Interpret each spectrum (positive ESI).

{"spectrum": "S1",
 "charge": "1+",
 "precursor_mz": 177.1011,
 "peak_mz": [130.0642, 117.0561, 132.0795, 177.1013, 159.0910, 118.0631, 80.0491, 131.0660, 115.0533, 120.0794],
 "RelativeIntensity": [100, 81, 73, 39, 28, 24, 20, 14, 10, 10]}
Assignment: Formula C10H12N2O, ion [M+H]+. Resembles N-Formylnornicotine (O=CN1CCCC1c1cccnc1) but not peak for peak; possibly an isomer. It comes off at 23 s.
Assigned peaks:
  m/z 80.0491 C5H6N+
  m/z 115.0533 C9H7+
  m/z 117.0561 C8H7N+•
  m/z 120.0794 C8H10N+
  m/z 177.1013 precursor

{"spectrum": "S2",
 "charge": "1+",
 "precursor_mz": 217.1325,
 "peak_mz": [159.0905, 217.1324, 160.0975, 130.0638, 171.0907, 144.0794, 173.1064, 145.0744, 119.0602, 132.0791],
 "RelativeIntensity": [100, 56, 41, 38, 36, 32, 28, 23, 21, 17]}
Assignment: Ion formula probably C13H17N2O+. (p = 0.70). It comes off at 22 s.
Assigned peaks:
  m/z 119.0602 C7H7N2+
  m/z 145.0744 C9H9N2+
  m/z 160.0975 C10H12N2+•
  m/z 217.1324 precursor

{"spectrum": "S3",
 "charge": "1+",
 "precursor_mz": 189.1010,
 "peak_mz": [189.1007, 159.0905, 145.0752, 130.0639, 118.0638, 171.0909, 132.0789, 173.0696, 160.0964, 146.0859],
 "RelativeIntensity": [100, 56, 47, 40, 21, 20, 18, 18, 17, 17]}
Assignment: Ion C11H13N2O+, likely [M+H]+ of C11H12N2O; structure open. (p = 0.76). It comes off at 33 s.
Assigned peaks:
  m/z 118.0638 C8H8N+
  m/z 145.0752 C9H9N2+
  m/z 173.0696 C10H9N2O+
  m/z 189.1007 precursor
Chance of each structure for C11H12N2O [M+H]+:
  Antipyrine, Cc1cc(=O)n(-c2ccccc2)n1C: 0.11
  other: 0.89

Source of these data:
Source: Mus musculus
Acquired on: maXis
Study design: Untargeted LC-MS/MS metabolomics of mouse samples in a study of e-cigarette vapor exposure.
Sample metadata: method: C18 reversed-phase UHPLC, positive mode, maXis Impact; extract: methanol
Study: SEED - - E-cig
